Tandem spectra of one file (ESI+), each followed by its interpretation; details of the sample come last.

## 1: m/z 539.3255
86.097:88[C5H12N+] 120.081:100[C8H10N+] 166.086:10[C9H12NO2+] 233.165:65[C14H21N2O+] 261.160:56[C15H21N2O2+] 279.171:44[C15H23N2O3+] 374.245:6[C21H32N3O3+ (C9H11NO2 lost)]
ID: C30H43N4O5+; most likely C30H42N4O5 as [M+H]+. No structure assigned. Class: Polypeptides. It comes off at 362 s.

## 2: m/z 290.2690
83.086:4[C6H11+] 88.076:4[C4H10NO+] 97.101:4[C7H13+ (C9H23NO3 lost)] 102.091:2[C5H12NO+ (C11H24O2 lost)] 106.086:14[C4H12NO2+ (C12H24O lost)] 111.117:1 118.086:14[C5H12NO2+ (C11H24O lost)] 254.248:1 272.258:39[C16H34NO2+ (H2O lost)] 290.269:100[C16H36NO3+ precursor]
ID: C16H36NO3+; most likely C16H35NO3 as [M+H]+. No structure assigned. Class: Organonitrogen compounds. It comes off at 336 s.

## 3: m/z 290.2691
83.086:2 88.076:3[C4H10NO+] 97.101:2 106.086:5[C4H12NO2+ (C12H24O lost)] 118.086:68[C5H12NO2+ (C11H24O lost)] 169.086:2 244.043:2 272.259:18[C16H34NO2+ (H2O lost)] 290.269:100[C16H36NO3+ precursor]
ID: C16H36NO3+; most likely C16H35NO3 as [M+H]+. No structure assigned. It comes off at 382 s.

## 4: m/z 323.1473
123.042:10[C5H8NaO2+] 177.088:6[C9H14NaO2+ (C6H10O4 lost)] 185.102:2 187.096:3 193.083:6[C9H14NaO3+ (C6H10O3 lost)] 209.079:5[C9H14NaO4+ (C6H10O2 lost)] 219.099:3[C11H16NaO3+ (C4H8O3 lost)] 223.095:3 235.131:15[C12H20NaO3+ (C3H4O3 lost)] 265.104:24[C12H18NaO5+ (C3H6O lost)] 323.147:100[C15H24NaO6+ precursor]
ID: C15H24NaO6+; most likely C15H24O6 as [M+Na]+. No structure assigned. It comes off at 444 s.

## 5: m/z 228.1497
129.070:12[C10H9+ (C4H9N3 lost)] 163.940:1 167.086:1 182.190:2 184.112:31[C13H14N+ (CH4N2 lost)] 211.123:5[C14H15N2+ (NH3 lost)] 228.150:100[C14H18N3+ precursor]
ID: Composition C14H18N3+; not identified further. It comes off at 377 s.

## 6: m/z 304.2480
81.070:2[C6H9+] 85.101:15[C6H13+] 88.076:8[C4H10NO+] 95.086:9[C7H11+] 97.065:6[C6H9O+] 99.044:6[C5H7O2+] 99.080:3[C6H11O+] 101.059:4[C5H9O2+] 103.084:2 109.065:3[C7H9O+ (C9H25NO3 lost)] 109.101:3[C8H13+ (C8H21NO4 lost)] 111.080:2[C7H11O+ (C9H23NO3 lost)] 113.060:3[C6H9O2+ (C10H25NO2 lost)] 113.096:23[C7H13O+ (C9H21NO3 lost)] 121.101:4[C9H13+ (C7H21NO4 lost)] 122.081:6[C4H12NO3+ (C12H22O lost)] 123.081:5[C8H11O+ (C8H23NO3 lost)] 127.075:3[C7H11O2+ (C9H23NO2 lost)] 141.092:2[C8H13O2+ (C8H21NO2 lost)] 143.972:2 169.085:3 181.031:2 183.175:31[C12H23O+ (C4H11NO3 lost)] 256.228:24[C15H30NO2+ (CH4O2 lost)] 286.236:3 304.248:100[C16H34NO4+ precursor]
ID: Ion formula probably C16H34NO4+. It comes off at 343 s.

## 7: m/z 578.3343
86.096:52[C5H12N+] 120.081:12[C8H10N+] 130.065:20[C9H8N+] 132.081:7[C9H10N+] 141.102:4[C7H13N2O+] 144.081:20[C10H10N+] 159.092:100[C10H11N2+] 170.060:6[C11H8NO+] 199.181:22[C11H23N2O+] 227.175:12[C12H23N2O2+] 272.176:4 335.139:65[C20H19N2O3+] 352.165:35[C20H22N3O3+] 562.754:3
ID: C32H44N5O5+; most likely C32H43N5O5 as [M+H]+. No structure assigned. Class: Polypeptides. It comes off at 354 s.

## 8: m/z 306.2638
83.086:1 86.060:2[C4H8NO+] 97.065:1[C6H9O+] 97.101:1[C7H13+] 99.044:1[C5H7O2+] 101.060:1[C5H9O2+] 111.081:1 113.060:1[C6H9O2+ (C10H27NO2 lost)] 118.086:30[C5H12NO2+ (C11H24O2 lost)] 122.081:18[C4H12NO3+ (C12H24O lost)] 123.081:1 244.228:2[C14H30NO2+ (C2H6O2 lost)] 258.243:7[C15H32NO2+ (CH4O2 lost)] 306.264:100[C16H36NO4+ precursor]
ID: Composition C16H36NO4+; not identified further. It comes off at 413 s.

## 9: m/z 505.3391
86.097:100[C5H12N+] 120.081:67[C8H10N+] 132.102:3 199.181:27[C11H23N2O+] 227.176:22[C12H23N2O2+] 233.165:51[C14H21N2O+] 245.186:28[C12H25N2O3+] 261.160:44[C15H21N2O2+] 279.171:20[C15H23N2O3+] 374.244:5[C21H32N3O3+ (C6H13NO2 lost)]
ID: C27H45N4O5+; most likely C27H44N4O5 as [M+H]+. No structure assigned. Class: Polypeptides. It comes off at 346 s.

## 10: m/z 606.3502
86.097:100[C5H12N+] 120.081:8[C8H10N+] 166.086:4[C9H12NO2+] 169.097:4 187.108:12[C8H15N2O3+] 199.181:9[C11H23N2O+] 201.123:6[C9H17N2O3+] 215.103:28[C9H15N2O4+] 227.176:10[C12H23N2O2+] 229.118:5[C10H17N2O4+] 279.171:10[C15H23N2O3+] 300.192:3 328.187:42[C15H26N3O5+] 342.200:3 395.267:4 413.278:7 441.270:6[C21H37N4O6+ (C9H11NO2 lost)]
ID: C30H48N5O8+; most likely C30H47N5O8 as [M+H]+. No structure assigned. Class: Carboxylic acids and derivatives. It comes off at 328 s.

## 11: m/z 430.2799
96.044:6[C5H6NO+] 98.060:6[C5H8NO+] 126.055:15[C6H8NO2+] 138.055:100[C7H8NO2+] 144.065:12[C6H10NO3+] 168.066:20[C8H10NO3+] 186.076:11[C8H12NO4+] 204.087:3
ID: Composition C22H40NO7+; not identified further. Class: Organooxygen compounds. It comes off at 445 s.
Possible structures for C22H41NO8 [M+H-H2O]+ (probability): CCCCCCCCCCCC(O)CC(=O)OC1C(O)C(CO)OC(O)C1NC(C)=O (0.09); none of these (0.91)

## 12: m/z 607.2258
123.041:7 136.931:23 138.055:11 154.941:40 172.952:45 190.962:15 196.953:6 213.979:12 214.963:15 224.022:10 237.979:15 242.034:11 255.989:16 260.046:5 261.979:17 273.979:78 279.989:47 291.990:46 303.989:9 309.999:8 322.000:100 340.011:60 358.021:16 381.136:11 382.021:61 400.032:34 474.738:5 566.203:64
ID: Unknown. It comes off at 442 s.

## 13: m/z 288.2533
85.065:3 95.086:4[C7H11+ (C9H23NO3 lost)] 106.086:4[C4H12NO2+ (C12H22O lost)] 109.101:8[C8H13+ (C8H21NO3 lost)] 118.086:4 127.112:13[C8H15O+ (C8H19NO2 lost)] 183.174:98[C12H23O+ (C4H11NO2 lost)] 270.243:4[C16H32NO2+ (H2O lost)] 288.253:100[C16H34NO3+ precursor]
ID: Composition C16H34NO3+; not identified further. It comes off at 345 s.

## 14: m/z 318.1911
81.070:14[C6H9+] 83.086:8[C6H11+] 85.065:12[C5H9O+] 95.049:19[C6H7O+] 95.085:33[C7H11+] 97.065:100[C6H9O+] 99.044:54[C5H7O2+] 99.080:13[C6H11O+] 101.060:42[C5H9O2+] 105.069:7[C8H9+] 107.085:11[C8H11+] 109.065:23[C7H9O+] 109.101:22[C8H13+] 111.080:18[C7H11O+] 113.060:41[C6H9O2+] 115.075:18[C6H11O2+] 121.102:12[C9H13+ (C6H15NO6 lost)] 123.080:34[C8H11O+ (C7H17NO5 lost)] 125.096:12[C8H13O+ (C7H15NO5 lost)] 137.096:29[C9H13O+ (C6H15NO5 lost)] 139.066:7 141.091:12[C8H13O2+ (C7H15NO4 lost)] 155.107:17[C9H15O2+ (C6H13NO4 lost)] 157.086:14[C8H13O3+ (C7H15NO3 lost)] 165.090:7[C10H13O2+ (C5H15NO4 lost)] 169.086:22[C9H13O3+ (C6H15NO3 lost)] 183.101:9[C10H15O3+ (C5H13NO3 lost)] 277.141:12
ID: C15H28NO6+; most likely C15H24O6 as [M+NH4]+. No structure assigned. It comes off at 410 s.

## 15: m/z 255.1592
95.086:9[C7H11+ (C7H12O4 lost)] 97.065:3 107.086:3 109.101:19[C8H13+ (C6H10O4 lost)] 111.080:3 121.101:3 123.041:6 123.080:6[C8H11O+ (C6H12O3 lost)] 125.096:5[C8H13O+ (C6H10O3 lost)] 135.080:3 137.096:14[C9H13O+ (C5H10O3 lost)] 139.075:13[C8H11O2+ (C6H12O2 lost)] 149.133:14[C11H17+ (C3H6O4 lost)] 151.148:10[C11H19+ (C3H4O4 lost)] 159.117:4 167.143:9[C11H19O+ (C3H4O3 lost)] 181.084:6 191.143:5[C13H19O+ (CH2O2 + H2O lost)] 193.159:4 195.138:100[C12H19O2+ (C2H4O2 lost)] 255.160:10[C14H23O4+ precursor]
ID: Composition C14H23O4+; not identified further. It comes off at 411 s.

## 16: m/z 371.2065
79.054:4[C6H7+] 81.070:7[C6H9+] 83.049:4 83.086:3 85.029:3 85.065:8[C5H9O+] 93.070:5[C7H9+] 95.085:3 97.065:4 99.044:3 103.039:3 107.086:3 109.065:10[C7H9O+] 111.080:22[C7H11O+] 123.041:5 123.080:4 127.075:10[C7H11O2+] 147.080:100[C10H11O+] 153.091:21[C9H13O2+] 165.091:4 171.102:17[C9H15O3+] 189.112:8[C9H17O4+ (C10H14O3 lost)]
ID: C19H31O7+; most likely C19H30O7 as [M+H]+. No structure assigned. It comes off at 389 s.

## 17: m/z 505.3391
86.097:100[C5H12N+] 120.081:63[C8H10N+] 123.042:3 199.180:18[C11H23N2O+] 227.176:11[C12H23N2O2+] 233.165:55[C14H21N2O+] 245.186:27[C12H25N2O3+] 261.160:35[C15H21N2O2+] 279.171:13[C15H23N2O3+] 374.244:5[C21H32N3O3+ (C6H13NO2 lost)]
ID: C27H45N4O5+; most likely C27H44N4O5 as [M+H]+. No structure assigned. Class: Polypeptides. It comes off at 334 s.

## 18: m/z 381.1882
97.065:10[C6H9O+] 123.042:31[C5H8NaO2+] 123.080:9[C8H11O+] 137.057:7[C6H10NaO2+] 177.089:11[C9H14NaO2+] 179.068:6[C8H12NaO3+] 191.106:5[C12H15O2+ (C6H15NaO5 lost)] 193.083:38[C9H14NaO3+ (C9H16O4 lost)] 195.099:17[C9H16NaO3+ (C9H14O4 lost)] 209.079:33[C9H14NaO4+ (C9H16O3 lost)] 223.094:13[C10H16NaO4+ (C8H14O3 lost)] 237.109:21[C11H18NaO4+ (C7H12O3 lost)] 251.088:10[C11H16NaO5+ (C7H14O2 lost)] 293.136:7[C14H22NaO5+ (C4H8O2 lost)] 323.146:10[C15H24NaO6+ (C3H6O lost)] 381.188:100[C18H30NaO7+ precursor]
ID: C18H30NaO7+; most likely C18H30O7 as [M+Na]+. No structure assigned. It comes off at 431 s.

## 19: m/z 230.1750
81.070:6[C6H9+ (C6H15NO3 lost)] 83.086:9[C6H11+ (C6H13NO3 lost)] 93.070:6[C7H9+ (C5H15NO3 lost)] 95.086:3 97.065:4 100.076:3 107.086:5[C8H11+ (C4H13NO3 lost)] 109.101:3 111.080:4[C7H11O+ (C5H13NO2 lost)] 121.101:6[C9H13+ (C3H11NO3 lost)] 149.133:23[C11H17+ (CH7NO3 lost)] 159.117:3 166.159:29[C11H20N+ (CH2O2 + H2O lost)] 167.143:12[C11H19O+ (CH5NO2 lost)] 177.127:7[C12H17O+ (2 H2O + NH3 lost)] 184.170:7[C11H22NO+ (CH2O2 lost)] 194.154:6[C12H20NO+ (2 H2O lost)] 195.138:14[C12H19O2+ (H2O + NH3 lost)] 212.165:100[C12H22NO2+ (H2O lost)] 213.148:6[C12H21O3+ (NH3 lost)]
ID: C12H24NO3+; most likely C12H23NO3 as [M+H]+. No structure assigned. Class: Fatty Acyls. It comes off at 338 s.
Possible structures for C12H23NO3 [M+H]+ (probability): 12-amino-12-oxododecanoic acid, NC(=O)CCCCCCCCCCC(=O)O (in silico) (0.21); none of these (0.79)

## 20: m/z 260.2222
81.070:11[C6H9+ (C8H21NO3 lost)] 83.086:5[C6H11+ (C8H19NO3 lost)] 95.086:20[C7H11+ (C7H19NO3 lost)] 97.101:6[C7H13+ (C7H17NO3 lost)] 109.101:12[C8H13+ (C6H17NO3 lost)] 123.117:5[C9H15+ (C5H15NO3 lost)] 196.206:100[C13H26N+ (CH2O2 + H2O lost)] 214.217:77[C13H28NO+ (CH2O2 lost)] 242.212:50[C14H28NO2+ (H2O lost)] 260.222:28[C14H30NO3+ precursor]
ID: C14H30NO3+; most likely C14H29NO3 as [M+H]+. No structure assigned. Class: Carboxylic acids and derivatives. It comes off at 419 s.
Possible structures for C14H29NO3 [M+H]+ (probability): NC(CCCCCCCCCCCCO)C(=O)O (in silico) (0.09); CCCCCCCCCCCC(O)C(N)C(=O)O (in silico) (0.08); none of these (0.83)

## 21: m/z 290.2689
106.086:5[C4H12NO2+ (C12H24O lost)] 118.086:16[C5H12NO2+ (C11H24O lost)] 169.086:8 228.233:7[C14H30NO+ (C2H6O2 lost)] 272.258:100[C16H34NO2+ (H2O lost)] 290.269:95[C16H36NO3+ precursor]
ID: C16H36NO3+; most likely C16H35NO3 as [M+H]+. No structure assigned. It comes off at 406 s.

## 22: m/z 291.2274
85.065:7[C5H9O+] 86.097:35[C5H12N+] 128.107:38[C7H14NO+ (C7H17NO3 lost)] 146.118:100[C7H16NO2+ (C7H15NO2 lost)] 228.232:7
ID: Composition C14H31N2O4+; not identified further. It comes off at 441 s.

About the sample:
Species: Escherichia coli
Instrument: Q Exactive
Preparation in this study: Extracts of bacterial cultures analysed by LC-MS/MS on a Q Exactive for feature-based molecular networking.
Strain: Nissle
Dataset: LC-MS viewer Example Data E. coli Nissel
